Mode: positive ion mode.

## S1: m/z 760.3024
Tall (over 25%):
173.060 [C11H9O2+] 205.086 [C12H13O3+] 217.086 [C13H13O3+] 265.107 [C14H17O5+]
Medium (5 to 25%):
167.070 [C9H11O3+] 190.063 206.089 235.100 [C16H13NO+•] 383.148 [C22H23O6+] 401.160 [C22H25O7+]
-> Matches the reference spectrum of Eleutheroside E. Formula C34H46O18, ion [M+NH4]+, structure COc1cc(C2OCC3C(c4cc(OC)c(OC5OC(CO)C(O)C(O)C5O)c(OC)c4)OCC23)cc(OC)c1OC1OC(CO)C(O)C(O)C1O. No standard was run, so an isomer is possible. Belongs to Lignans, neolignans and related compounds > Lignan glycosides. tR 137 s.

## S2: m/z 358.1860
Tall (over 25%):
161.096 [C11H13O+ (loss of C6H15NO6)]
Medium (5 to 25%):
162.099 166.050 [C8H8NO3+ (loss of C9H20O4)] 179.107 [C11H15O2+ (loss of C6H13NO5)]
Short (up to 5%):
133.065 167.053 180.110
-> Likely formula C17H24O7 ([M+NH4]+, ion C17H28NO7+). tR 142 s.

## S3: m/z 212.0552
Tall (over 25%):
110.060 [C6H8NO+ (loss of C3H2O4)] 166.050 [C8H8NO3+ (loss of CH2O2)] 194.045 [C9H8NO4+ (loss of H2O)]
Medium (5 to 25%):
95.049 [C6H7O+ (loss of C3H3NO4)] 122.060 [C7H8NO+ (loss of C2H2O4)] 123.044 [C7H7O2+ (loss of C2H3NO3)] 138.055 [C7H8NO2+ (loss of C2H2O3)] 151.026 167.053 195.048
-> Ion formula C9H10NO5+; adduct and structure open. Likely class: Benzoxazines. tR 123 s.

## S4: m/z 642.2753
Tall (over 25%):
149.060 [C9H9O2+] 181.086 [C10H13O3+] 209.081 [C11H13O4+]
Medium (5 to 25%):
85.028 [C4H5O2+] 121.065 [C8H9O+] 177.055 [C10H9O3+] 182.089 193.086 [C11H13O3+] 210.085
Short (up to 5%):
371.133 [C17H23O9+]
-> Likely formula C30H40O14 ([M+NH4]+, ion C30H44NO14+). tR 128 s.

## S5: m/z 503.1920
Tall (over 25%):
85.028 [C4H5O2+] 131.049 [C9H7O+] 137.060 [C8H9O2+] 161.060 [C10H9O2+] 163.075 [C10H11O2+] 175.075 [C11H11O2+] 265.086 [C17H13O3+] 462.239
Medium (5 to 25%):
187.075 [C12H11O2+] 311.127 [C19H19O4+ (loss of C7H12O6)]
-> Ion formula C26H31O10+; adduct and structure open. tR 135 s.

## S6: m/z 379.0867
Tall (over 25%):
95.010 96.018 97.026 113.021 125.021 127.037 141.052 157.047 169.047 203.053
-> No annotation. tR 143 s.

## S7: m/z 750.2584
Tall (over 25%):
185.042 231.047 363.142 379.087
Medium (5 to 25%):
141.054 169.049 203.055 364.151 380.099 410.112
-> No annotation. tR 144 s.

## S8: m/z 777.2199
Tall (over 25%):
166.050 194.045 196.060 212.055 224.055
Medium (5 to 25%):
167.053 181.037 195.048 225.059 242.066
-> Unassigned. tR 120 s.

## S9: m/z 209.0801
Tall (over 25%):
84.960 106.041 [C7H6O+•] 121.065 [C8H9O+ (loss of C3H4O3)] 149.060 [C9H9O2+ (loss of C2H4O2)] 191.070 [C11H11O3+ (loss of H2O)]
Medium (5 to 25%):
143.997 163.076 [C10H11O2+ (loss of CH2O2)] 167.072 177.055 [C10H9O3+ (loss of CH4O)] 181.086 [C10H13O3+ (loss of CO)]
-> Ion formula C11H13O4+; adduct and structure open. tR 145 s.

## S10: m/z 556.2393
Tall (over 25%):
119.049 [C8H7O+] 131.049 [C9H7O+] 137.060 [C8H9O2+] 161.060 [C10H9O2+] 163.076 [C10H11O2+] 175.075 [C11H11O2+] 211.096 [C11H15O4+] 309.111
Medium (5 to 25%):
151.077 179.073 [C13H9N+•]
-> Ion formula C26H38NO12+; adduct and structure open. tR 135 s.

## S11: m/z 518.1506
Tall (over 25%):
127.039 [C6H7O3+] 194.045 [C9H8NO4+]
Medium (5 to 25%):
85.028 [C4H5O2+] 97.028 [C5H5O2+] 103.039 [C4H7O3+] 110.060 [C6H8NO+] 145.050 [C6H9O4+] 163.060 [C6H11O5+] 166.050 [C8H8NO3+] 195.048
-> Ion formula C21H28NO14+; adduct and structure open. Likely class: Saccharolipids. tR 147 s.

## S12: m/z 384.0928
Tall (over 25%):
81.034 [C5H5O+] 85.029 [C4H5O2+] 109.028 [C6H5O2+] 127.039 [C6H7O3+] 136.039 [C7H6NO2+] 161.096 [C11H13O+] 178.050 [C9H8NO3+] 244.060 [C13H10NO4+ (loss of C3H8O6)]
Medium (5 to 25%):
87.008 [C3H3O3+] 105.018 [C3H5O4+]
-> Ion formula C16H18NO10+; adduct and structure open. tR 140 s.

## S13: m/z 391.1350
Tall (over 25%):
166.050 [C8H8NO3+] 194.045 [C9H8NO4+ (loss of C6H15NO6)]
Medium (5 to 25%):
85.028 [C4H5O2+] 110.060 [C6H8NO+] 123.044 [C7H7O2+] 138.055 [C7H8NO2+] 167.053 195.048 212.055 [C9H10NO5+ (loss of C6H13NO5)]
Short (up to 5%):
95.049
-> DIMBOA + O-Hex, COc1ccc2c(c1)OC(OC1OC(CO)C(O)C(O)C1O)C(=O)N2O or a close isomer (C15H19NO10, [M+NH4]+). Likely class: Organooxygen compounds. tR 120 s.
Candidates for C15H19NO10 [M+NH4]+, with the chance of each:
DIMBOA + O-Hex, COc1ccc2c(c1)OC(OC1OC(CO)C(O)C(O)C1O)C(=O)N2O, p=90%
not listed, p=10%

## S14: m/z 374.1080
Tall (over 25%):
166.050 [C8H8NO3+] 194.045 [C9H8NO4+ (loss of C6H12O6)]
Medium (5 to 25%):
95.049 [C6H7O+] 110.060 [C6H8NO+] 123.044 138.055 [C7H8NO2+] 167.053 195.048 212.055 [C9H10NO5+ (loss of C6H10O5)]
Short (up to 5%):
122.060 [C7H8NO+]
-> [M+H]+ of C15H19NO10. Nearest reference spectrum DIMBOA + O-Hex, COc1ccc2c(c1)OC(OC1OC(CO)C(O)C(O)C1O)C(=O)N2O; the fit is partial, so an isomer is as likely. Belongs to Organic oxygen compounds > Organooxygen compounds. tR 121 s.

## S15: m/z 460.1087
Tall (over 25%):
194.045 [C9H8NO4+]
Medium (5 to 25%):
85.028 [C4H5O2+] 97.028 [C5H5O2+] 105.018 [C3H5O4+] 109.028 [C6H5O2+] 110.060 [C6H8NO+] 127.039 [C6H7O3+] 166.050 [C8H8NO3+] 195.048
Short (up to 5%):
212.055
-> Ion formula C18H22NO13+; adduct and structure open. tR 140 s.

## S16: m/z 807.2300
Tall (over 25%):
196.060 [C9H10NO4+] 224.055 [C10H10NO5+] 242.066 [C10H12NO6+]
Medium (5 to 25%):
137.047 153.054 [C8H9O3+] 181.037 [C8H7NO4+•] 197.064 225.059
Short (up to 5%):
243.069
-> Ion formula C32H43N2O22+; adduct and structure open. Likely class: Organooxygen compounds. tR 121 s.
Candidates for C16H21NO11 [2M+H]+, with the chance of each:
COc1ccc2c(c1OC)OC(OC1OC(CO)C(O)C(O)C1O)C(=O)N2O, p=30%
not listed, p=70%

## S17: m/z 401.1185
Tall (over 25%):
85.028 [C4H5O2+] 109.028 [C6H5O2+] 127.039 [C6H7O3+] 136.039 [C7H6NO2+] 161.096 [C11H13O+] 178.050 [C9H8NO3+] 315.085 330.115 383.149
Medium (5 to 25%):
244.061 [C13H10NO4+ (loss of C3H11NO6)]
-> Likely formula C16H17NO10 ([M+NH4]+, ion C16H21N2O10+). tR 140 s.

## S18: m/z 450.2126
Tall (over 25%):
149.060 [C9H9O2+] 177.055 [C10H9O3+] 181.086 [C10H13O3+] 209.081 [C11H13O4+]
Medium (5 to 25%):
93.034 [C6H5O+] 121.065 [C8H9O+] 125.060 [C7H9O2+] 147.044 [C9H7O2+] 153.091 [C9H13O2+] 210.084
-> Likely formula C23H28O8 ([M+NH4]+, ion C23H32NO8+). tR 140 s.

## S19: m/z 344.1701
Tall (over 25%):
147.080 [C10H11O+ (loss of C6H15NO6)] 165.091 [C10H13O2+ (loss of C6H13NO5)]
Medium (5 to 25%):
105.070 [C8H9+] 121.065 [C8H9O+] 166.094
Short (up to 5%):
148.084
-> Likely formula C16H22O7 ([M+NH4]+, ion C16H26NO7+). tR 128 s.

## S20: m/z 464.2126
Tall (over 25%):
105.070 [C8H9+]
Medium (5 to 25%):
85.028 [C4H5O2+] 97.028 [C5H5O2+] 106.073 127.039 [C6H7O3+] 145.049 [C6H9O4+] 302.078
Short (up to 5%):
196.063 301.075
-> Likely formula C20H30O11 ([M+NH4]+, ion C20H34NO11+). Likely class: Organooxygen compounds. tR 125 s.
Candidates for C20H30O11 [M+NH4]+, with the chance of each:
CC(OC1OC(COC2OC(CO)C(O)C(O)C2O)C(O)C(O)C1O)c1ccccc1, p=10%
not listed, p=90%

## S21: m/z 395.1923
Tall (over 25%):
85.029 [C4H5O2+] 97.029 [C5H5O2+] 105.018 [C3H5O4+] 111.117 [C8H15+] 127.039 [C6H7O3+] 129.127 [C8H17O+]
Medium (5 to 25%):
87.008 [C3H3O3+] 109.030 185.044 [C8H9O5+] 231.052
-> Likely formula C17H30O10 ([M+H]+, ion C17H31O10+). Likely class: Fatty Acyls. tR 149 s.

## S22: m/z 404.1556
Tall (over 25%):
91.054 [C7H7+] 193.086 [C11H13O3+]
Medium (5 to 25%):
92.058 137.060 [C8H9O2+] 141.018 [C6H5O4+] 194.089 211.097 [C11H15O4+ (loss of C6H11NO6)]
Short (up to 5%):
85.028 121.029 212.101
-> Likely formula C17H22O10 ([M+NH4]+, ion C17H26NO10+). Likely class: Organooxygen compounds. tR 135 s.
Candidates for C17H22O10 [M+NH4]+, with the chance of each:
O=C(Cc1ccccc1)OCC(CO)OC1OC(C(=O)O)C(O)C(O)C1O (in silico), p=7%
O=C(Cc1ccccc1)OCC(O)COC1OC(C(=O)O)C(O)C(O)C1O (in silico), p=4%
not listed, p=89%

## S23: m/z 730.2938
Tall (over 25%):
167.070 [C9H11O3+] 187.078 309.116 [C22H15NO+•] 341.138 [C20H21O5+]
Medium (5 to 25%):
161.061 175.076 [C11H11O2+] 281.121 [C21H15N+•] 310.121 342.147 [C20H22O5+•] 353.146 [C17H23NO7+•]
-> Ion formula C33H48NO17+; adduct and structure open. Likely class: 2-arylbenzofuran flavonoids. tR 136 s.

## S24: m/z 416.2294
Tall (over 25%):
123.117 [C9H15+] 202.107 [C9H16NO4+] 216.123 [C10H18NO4+] 416.228 [precursor]
Medium (5 to 25%):
81.070 [C6H9+] 84.081 [C5H10N+] 102.091 [C5H12NO+] 145.049 [C6H9O4+] 159.065 [C7H11O4+] 217.127
-> Likely formula C20H33NO8 ([M+H]+, ion C20H34NO8+). tR 130 s.

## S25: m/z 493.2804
Tall (over 25%):
251.070 [C16H11O3+] 493.280 [precursor]
Medium (5 to 25%):
84.081 [C5H10N+] 98.096 [C6H12N+] 100.076 [C5H10NO+] 112.112 [C7H14N+] 155.118 [C8H15N2O+] 214.191 [C11H24N3O+] 265.085 [C17H13O3+] 348.122 [C21H18NO4+ (loss of C7H19N3)]
-> Likely formula C28H36N4O4 ([M+H]+, ion C28H37N4O4+). tR 120 s.
Candidates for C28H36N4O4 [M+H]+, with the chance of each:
O=C1C2c3cc(ccc3OC2c2ccc(O)cc2)C2CC(O)=NCCCN1CCCCNCCCN2, p=28%
O=C1CC2NCCCNCCCCN(CCCN1)C(=O)C=Cc1ccc(O)c(c1)Oc1ccc2cc1, p=17%
O=C1CC2NCCCCNCCCN(CCCN1)C(=O)C1c3cc2ccc3OC1c1ccc(O)cc1, p=5%
O=C1CC2NCCCNCCCCN(CCCN1)C(=O)C1c3c(cccc32)OC1c1ccc(O)cc1, p=4%
not listed, p=46%

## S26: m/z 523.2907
Tall (over 25%):
281.080 [C17H13O4+] 523.291 [precursor]
Medium (5 to 25%):
98.096 [C6H12N+] 100.076 [C5H10NO+] 112.112 [C7H14N+] 129.139 [C7H17N2+] 155.118 [C8H15N2O+] 177.055 [C10H9O3+] 214.191 [C11H24N3O+] 295.096 [C18H15O4+]
-> Likely formula C29H38N4O5 ([M+H]+, ion C29H39N4O5+). tR 124 s.
Candidates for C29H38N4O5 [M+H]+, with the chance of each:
Ephedradine B, COc1cc(C2Oc3ccc4cc3C2C(=O)N2CCCCNCCCNC4CC(O)=NCCC2)ccc1O, p=20%
COc1cc2cc3c1OC(c1ccc(O)cc1)C3C(=O)N1CCCCNCCCNC2CC(=O)NCCC1, p=4%
not listed, p=76%

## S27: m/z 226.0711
Tall (over 25%):
166.050 [C8H8NO3+ (loss of C2H4O2)]
Medium (5 to 25%):
95.049 [C6H7O+ (loss of C4H5NO4)] 110.060 [C6H8NO+ (loss of C4H4O4)] 122.060 [C7H8NO+ (loss of C3H4O4)] 123.044 [C7H7O2+ (loss of C3H5NO3)] 138.055 [C7H8NO2+ (loss of C3H4O3)] 151.026 167.053
Short (up to 5%):
141.055
-> Ion formula C10H12NO5+; adduct and structure open. tR 141 s.

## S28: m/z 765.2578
Tall (over 25%):
765.257 [precursor]
Medium (5 to 25%):
603.204 [C28H36NaO13+ (loss of C6H10O5)] 604.212 [C28H37NaO13+•]
Short (up to 5%):
167.072 177.055 185.044 [C8H9O5+] 207.068 441.158 602.204 603.113
-> C34H46O18, [M+Na]+: Eleutheroside E or an isomer (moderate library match). COc1cc(C2OCC3C(c4cc(OC)c(OC5OC(CO)C(O)C(O)C5O)c(OC)c4)OCC23)cc(OC)c1OC1OC(CO)C(O)C(O)C1O. Compound class: Lignans, neolignans and related compounds > Lignan glycosides. tR 137 s.

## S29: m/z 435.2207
Tall (over 25%):
435.220 [precursor]
Medium (5 to 25%):
273.167 [C12H26NaO5+ (loss of C6H10O5)]
Short (up to 5%):
166.050 274.170
-> Likely formula C18H36O10 ([M+Na]+, ion C18H36NaO10+). tR 129 s.

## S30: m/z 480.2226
Tall (over 25%):
149.060 [C9H9O2+] 177.055 [C10H9O3+] 181.086 [C10H13O3+] 209.081 [C11H13O4+]
Medium (5 to 25%):
93.033 [C6H5O+] 106.041 121.065 [C8H9O+] 125.060 [C7H9O2+] 153.091 [C9H13O2+] 210.085
-> Likely formula C24H30O9 ([M+NH4]+, ion C24H34NO9+). tR 141 s.

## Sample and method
Species: Zea mays with Bacillus subtilis
Mass spectrometer: Q-Exactive
Preparation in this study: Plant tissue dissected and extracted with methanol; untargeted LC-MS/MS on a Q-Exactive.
Treatment: Bacillus subtilis inoculation
Material: corn plant tissue
Extract: methanol
Dataset: Corn-Bacillus Interaction V
